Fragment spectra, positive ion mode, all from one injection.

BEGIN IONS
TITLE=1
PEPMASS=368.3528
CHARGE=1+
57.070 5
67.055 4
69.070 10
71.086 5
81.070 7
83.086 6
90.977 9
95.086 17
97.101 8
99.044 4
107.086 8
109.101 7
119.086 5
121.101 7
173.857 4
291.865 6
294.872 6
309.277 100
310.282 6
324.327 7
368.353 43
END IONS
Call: Ion C23H46NO2+, likely [M]+ of C23H46NO2; structure open. Likely class: Organonitrogen compounds. Elutes at 464 s.
Peaks:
57.070 C4H9+
67.055 C5H7+
69.070 C5H9+
71.086 C5H11+
81.070 C6H9+
83.086 C6H11+
95.086 C7H11+
97.101 C7H13+
99.044 C5H7O2+
107.086 C8H11+
109.101 C8H13+
119.086 C9H11+
121.101 C9H13+
309.277 C20H37O2+ (C3H9N lost)
368.353 precursor

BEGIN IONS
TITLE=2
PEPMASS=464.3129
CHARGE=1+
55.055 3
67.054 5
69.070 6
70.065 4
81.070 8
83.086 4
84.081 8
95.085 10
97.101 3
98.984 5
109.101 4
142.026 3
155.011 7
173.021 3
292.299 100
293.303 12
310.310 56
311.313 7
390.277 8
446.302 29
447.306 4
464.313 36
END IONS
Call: Ion C23H47NO6P+, likely [M+H]+ of C23H46NO6P; structure open. Elutes at 465 s.
Candidates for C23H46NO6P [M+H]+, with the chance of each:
CCCCCC=CCC=CCCCCCCCCNCCOP(=O)(O)OCC(O)CO (in silico) 0.13
something else 0.87
Peaks:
67.054 C5H7+
69.070 C5H9+
70.065 C4H8N+
81.070 C6H9+
83.086 C6H11+
84.081 C5H10N+
95.085 C7H11+
98.984 H4O4P+
109.101 C8H13+
155.011 C3H8O5P+
292.299 C20H38N+ (C3H9O6P lost)
310.310 C20H40NO+ (C3H7O5P lost)
390.277 C20H41NO4P+ (C3H6O2 lost)
446.302 C23H45NO5P+ (H2O lost)
464.313 precursor

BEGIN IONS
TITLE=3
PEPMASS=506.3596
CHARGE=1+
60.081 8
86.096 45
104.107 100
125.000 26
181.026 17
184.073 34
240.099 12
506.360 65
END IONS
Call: Lipid LPC O-18:2 (C26H52NO6P, [M+H]+); chains and positions are not fixed. Elutes at 468 s.
Peaks:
60.081 C3H10N+
86.096 C5H12N+
104.107 C5H14NO+
125.000 C2H6O4P+
181.026 C5H10O5P+
184.073 C5H15NO4P+
240.099 C8H19NO5P+
506.360 precursor

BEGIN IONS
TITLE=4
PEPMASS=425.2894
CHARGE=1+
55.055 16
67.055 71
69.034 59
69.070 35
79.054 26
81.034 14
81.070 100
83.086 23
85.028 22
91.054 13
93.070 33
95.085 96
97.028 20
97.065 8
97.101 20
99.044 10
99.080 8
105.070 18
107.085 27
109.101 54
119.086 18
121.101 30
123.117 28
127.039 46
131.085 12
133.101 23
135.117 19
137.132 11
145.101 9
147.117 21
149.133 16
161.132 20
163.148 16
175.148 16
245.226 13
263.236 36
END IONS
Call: The ion is C24H41O6+. Elutes at 468 s.
Peaks:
55.055 C4H7+
67.055 C5H7+
69.034 C4H5O+
69.070 C5H9+
79.054 C6H7+
81.034 C5H5O+
81.070 C6H9+
83.086 C6H11+
85.028 C4H5O2+
91.054 C7H7+
93.070 C7H9+
95.085 C7H11+
97.028 C5H5O2+
97.065 C6H9O+
97.101 C7H13+
99.044 C5H7O2+
99.080 C6H11O+
105.070 C8H9+
107.085 C8H11+
109.101 C8H13+
119.086 C9H11+
121.101 C9H13+
123.117 C9H15+
127.039 C6H7O3+
131.085 C10H11+
133.101 C10H13+
135.117 C10H15+
137.132 C10H17+
145.101 C11H13+
147.117 C11H15+
149.133 C11H17+
161.132 C12H17+
163.148 C12H19+
175.148 C13H19+
245.226 C18H29+ (C6H12O6 lost)
263.236 C18H31O+ (C6H10O5 lost)

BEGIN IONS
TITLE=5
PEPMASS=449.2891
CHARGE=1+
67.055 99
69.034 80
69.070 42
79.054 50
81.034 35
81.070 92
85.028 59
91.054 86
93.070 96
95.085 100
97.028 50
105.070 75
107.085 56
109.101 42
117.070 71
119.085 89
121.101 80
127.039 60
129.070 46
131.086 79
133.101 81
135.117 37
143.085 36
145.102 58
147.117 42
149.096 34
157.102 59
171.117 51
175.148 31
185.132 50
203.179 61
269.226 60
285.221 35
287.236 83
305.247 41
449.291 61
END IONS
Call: The ion is C26H41O6+. Likely class: Prenol lipids. Elutes at 472 s.
Peaks:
67.055 C5H7+
69.034 C4H5O+
69.070 C5H9+
79.054 C6H7+
81.034 C5H5O+
81.070 C6H9+
85.028 C4H5O2+
91.054 C7H7+
93.070 C7H9+
95.085 C7H11+
97.028 C5H5O2+
105.070 C8H9+
107.085 C8H11+
109.101 C8H13+
117.070 C9H9+
119.085 C9H11+
121.101 C9H13+
127.039 C6H7O3+
129.070 C10H9+
131.086 C10H11+
133.101 C10H13+
135.117 C10H15+
143.085 C11H11+
145.102 C11H13+
147.117 C11H15+
149.096 C10H13O+
157.102 C12H13+
171.117 C13H15+
175.148 C13H19+
185.132 C14H17+
203.179 C15H23+
269.226 C20H29+ (C6H12O6 lost)
285.221 C20H29O+ (C6H12O5 lost)
287.236 C20H31O+ (C6H10O5 lost)
305.247 C20H33O2+ (C6H8O4 lost)
449.291 precursor

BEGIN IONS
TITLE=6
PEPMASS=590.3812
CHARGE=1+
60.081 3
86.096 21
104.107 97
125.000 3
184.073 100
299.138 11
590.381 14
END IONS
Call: The ion is C30H57NO8P+. Elutes at 472 s.
Peaks:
86.096 C5H12N+
104.107 C5H14NO+
184.073 C5H15NO4P+
590.381 precursor

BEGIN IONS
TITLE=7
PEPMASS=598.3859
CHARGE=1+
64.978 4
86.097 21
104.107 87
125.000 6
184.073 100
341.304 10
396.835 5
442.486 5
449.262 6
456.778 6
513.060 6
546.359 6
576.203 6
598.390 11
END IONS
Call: lysophosphatidylcholine; LPC 24:5; C32H56NO7P; [M+H]+. Elutes at 476 s.
Peaks:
86.097 C5H12N+
104.107 C5H14NO+
125.000 C2H6O4P+
184.073 C5H15NO4P+
341.304 C21H41O3+
598.390 precursor

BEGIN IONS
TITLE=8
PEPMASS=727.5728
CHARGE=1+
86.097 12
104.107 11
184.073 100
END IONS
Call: Fragments are those of a sphingomyelin. Mass fits SM 36:3;O2, C41H79N2O6P, as [M+H]+. Elutes at 481 s.
Peaks:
86.097 C5H12N+
104.107 C5H14NO+
184.073 C5H15NO4P+

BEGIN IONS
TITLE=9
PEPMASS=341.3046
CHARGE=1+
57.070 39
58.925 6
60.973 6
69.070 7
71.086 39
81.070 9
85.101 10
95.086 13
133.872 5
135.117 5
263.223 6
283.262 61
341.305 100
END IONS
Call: The ion is C21H41O3+. Likely class: Glycerolipids. Elutes at 482 s.
Peaks:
57.070 C4H9+
69.070 C5H9+
71.086 C5H11+
81.070 C6H9+
85.101 C6H13+
95.086 C7H11+
135.117 C10H15+
283.262 C18H35O2+ (C3H6O lost)
341.305 precursor

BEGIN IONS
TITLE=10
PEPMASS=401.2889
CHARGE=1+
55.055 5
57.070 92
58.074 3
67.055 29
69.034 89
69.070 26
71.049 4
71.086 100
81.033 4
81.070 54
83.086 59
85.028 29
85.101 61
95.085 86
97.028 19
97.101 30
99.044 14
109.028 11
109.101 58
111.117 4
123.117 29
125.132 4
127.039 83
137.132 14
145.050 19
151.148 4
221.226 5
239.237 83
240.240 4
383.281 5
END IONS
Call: The ion is C22H41O6+. Elutes at 482 s.
Peaks:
55.055 C4H7+
57.070 C4H9+
67.055 C5H7+
69.034 C4H5O+
69.070 C5H9+
71.086 C5H11+
81.070 C6H9+
83.086 C6H11+
85.028 C4H5O2+
85.101 C6H13+
95.085 C7H11+
97.028 C5H5O2+
97.101 C7H13+
99.044 C5H7O2+
109.028 C6H5O2+
109.101 C8H13+
123.117 C9H15+
127.039 C6H7O3+
137.132 C10H17+
145.050 C6H9O4+
151.148 C11H19+
221.226 C16H29+ (C6H12O6 lost)
239.237 C16H31O+ (C6H10O5 lost)

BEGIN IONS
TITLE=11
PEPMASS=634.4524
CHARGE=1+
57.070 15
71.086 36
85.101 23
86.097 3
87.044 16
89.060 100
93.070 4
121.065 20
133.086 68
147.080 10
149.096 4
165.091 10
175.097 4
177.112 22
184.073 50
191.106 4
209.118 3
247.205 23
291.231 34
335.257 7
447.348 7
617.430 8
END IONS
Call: Neutral formula C33H60O10 ([M+NH4]+); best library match Nonoxynol-9, SMILES CCCCCCCCCc1ccc(OCCOCCOCCOCCOCCOCCOCCOCCOCCO)cc1. (Benzenoids > Phenol ethers). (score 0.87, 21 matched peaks). Elutes at 488 s.
Peaks:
57.070 C4H9+ (*CCCC)
71.086 C5H11+ (*CCCCC)
85.101 C6H13+ (*CCCCCC)
87.044 C4H7O2+
89.060 C4H9O2+ (*CCOCCO)
93.070 C7H9+
121.065 C8H9O+
133.086 C6H13O3+ (*CCOCCOCCO)
147.080 C10H11O+
149.096 C10H13O+
165.091 C10H13O2+
175.097 C8H15O4+
177.112 C8H17O4+ (*CCOCCOCCOCCO)
191.106 C12H15O2+
209.118 C12H17O3+
247.205 C17H27O+ (*CCOc1ccc(CCCCCCCCC)cc1)
291.231 C19H31O2+ (*CCOCCOc1ccc(CCCCCCCCC)cc1)
335.257 C21H35O3+ (*CCOCCOCCOc1ccc(CCCCCCCCC)cc1)

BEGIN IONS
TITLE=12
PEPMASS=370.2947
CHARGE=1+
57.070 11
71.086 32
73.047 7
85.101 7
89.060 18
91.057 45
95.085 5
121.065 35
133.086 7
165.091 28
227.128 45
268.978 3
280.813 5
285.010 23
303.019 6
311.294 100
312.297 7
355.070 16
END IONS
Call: Ion C21H40NO4+, likely [M+NH4]+ of C21H36O4; structure open. Elutes at 490 s.
Candidates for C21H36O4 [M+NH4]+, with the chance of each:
CCCCCCC(C)(C)c1ccc(OCCOCCOCCO)cc1 0.10
something else 0.90
Peaks:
57.070 C4H9+
71.086 C5H11+
85.101 C6H13+
95.085 C7H11+
121.065 C8H9O+
165.091 C10H13O2+
227.128 C12H19O4+ (C9H21N lost)
311.294 C20H39O2+ (CHNO2 lost)

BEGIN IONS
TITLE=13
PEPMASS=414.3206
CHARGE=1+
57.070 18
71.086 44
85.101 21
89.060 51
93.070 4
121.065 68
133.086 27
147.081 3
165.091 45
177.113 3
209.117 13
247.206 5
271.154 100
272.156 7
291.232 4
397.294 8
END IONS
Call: The ion is C23H44NO5+. Elutes at 490 s.
Peaks:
57.070 C4H9+
71.086 C5H11+
85.101 C6H13+
93.070 C7H9+
121.065 C8H9O+
165.091 C10H13O2+
209.117 C12H17O3+
271.154 C14H23O5+ (C9H21N lost)
397.294 C23H41O5+ (NH3 lost)

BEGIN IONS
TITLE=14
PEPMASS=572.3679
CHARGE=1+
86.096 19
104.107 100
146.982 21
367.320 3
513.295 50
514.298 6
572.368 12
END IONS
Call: Ion C28H56NNaO7P+, likely [M+Na]+ of C28H56NO7P; structure open. Likely class: Glycerophospholipids. Elutes at 492 s.
Peaks:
86.096 C5H12N+
104.107 C5H14NO+
146.982 C2H5NaO4P+
513.295 C25H47NaO7P+ (C3H9N lost)
572.368 precursor

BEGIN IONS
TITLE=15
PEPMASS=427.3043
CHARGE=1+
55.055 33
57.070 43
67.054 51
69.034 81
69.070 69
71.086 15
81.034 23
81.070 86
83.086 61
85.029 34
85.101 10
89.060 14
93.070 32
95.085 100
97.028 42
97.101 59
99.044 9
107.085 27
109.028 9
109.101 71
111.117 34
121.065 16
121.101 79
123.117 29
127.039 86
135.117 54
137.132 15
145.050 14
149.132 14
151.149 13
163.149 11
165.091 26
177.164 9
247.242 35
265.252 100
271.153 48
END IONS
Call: The ion is C24H43O6+. Elutes at 495 s.
Peaks:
55.055 C4H7+
57.070 C4H9+
67.054 C5H7+
69.034 C4H5O+
69.070 C5H9+
71.086 C5H11+
81.034 C5H5O+
81.070 C6H9+
83.086 C6H11+
85.029 C4H5O2+
85.101 C6H13+
93.070 C7H9+
95.085 C7H11+
97.028 C5H5O2+
97.101 C7H13+
99.044 C5H7O2+
107.085 C8H11+
109.028 C6H5O2+
109.101 C8H13+
111.117 C8H15+
121.065 C8H9O+
121.101 C9H13+
123.117 C9H15+
127.039 C6H7O3+
135.117 C10H15+
137.132 C10H17+
145.050 C6H9O4+
149.132 C11H17+
151.149 C11H19+
163.149 C12H19+
165.091 C10H13O2+
177.164 C13H21+
247.242 C18H31+ (C6H12O6 lost)
265.252 C18H33O+ (C6H10O5 lost)
271.153 C14H23O5+ (C10H20O lost)

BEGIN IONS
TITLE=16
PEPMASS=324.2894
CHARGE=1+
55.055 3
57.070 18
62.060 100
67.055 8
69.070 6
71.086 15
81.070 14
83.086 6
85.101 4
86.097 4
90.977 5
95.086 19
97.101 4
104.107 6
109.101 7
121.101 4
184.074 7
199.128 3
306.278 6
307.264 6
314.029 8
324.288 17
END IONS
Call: NAE 18:2, C20H37NO2, [M+H]+; N-acylethanolamine by its class-specific fragments. The chain is known only by its carbons and double bonds. Elutes at 495 s.
Peaks:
57.070 C4H9+
62.060 C2H8NO+
67.055 C5H7+
69.070 C5H9+
71.086 C5H11+
81.070 C6H9+
83.086 C6H11+
95.086 C7H11+
97.101 C7H13+
109.101 C8H13+
307.264 C20H35O2+ (NH3 lost)
324.288 precursor

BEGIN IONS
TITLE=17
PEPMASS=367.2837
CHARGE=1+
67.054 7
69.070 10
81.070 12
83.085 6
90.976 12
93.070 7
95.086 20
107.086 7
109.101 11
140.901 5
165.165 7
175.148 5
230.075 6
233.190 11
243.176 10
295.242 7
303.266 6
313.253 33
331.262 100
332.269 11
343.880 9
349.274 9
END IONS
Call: The ion is C22H39O4+. Elutes at 501 s.
Peaks:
67.054 C5H7+
69.070 C5H9+
81.070 C6H9+
83.085 C6H11+
93.070 C7H9+
95.086 C7H11+
107.086 C8H11+
109.101 C8H13+
175.148 C13H19+ (C9H20O4 lost)
233.190 C16H25O+ (C6H14O3 lost)
295.242 C22H31+ (H8O4 lost)
313.253 C22H33O+ (3 H2O lost)
331.262 C22H35O2+ (2 H2O lost)
349.274 C22H37O3+ (H2O lost)

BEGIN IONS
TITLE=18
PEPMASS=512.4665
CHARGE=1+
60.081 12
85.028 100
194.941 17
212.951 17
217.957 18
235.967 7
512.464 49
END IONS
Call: Fragments are those of a acylcarnitine. Mass fits CAR 24:0, C31H61NO4, as [M+H]+. Elutes at 508 s.
Peaks:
60.081 C3H10N+
85.028 C4H5O2+
512.464 precursor

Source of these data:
Source: Homo sapiens
Mass spectrometer: Q Exactive
Extract: 80% ethanol
Material: serum (NIST SRM 1950)
Dose: dilution factor 1
Method: Luna 1.6 um C18 PS
Dataset: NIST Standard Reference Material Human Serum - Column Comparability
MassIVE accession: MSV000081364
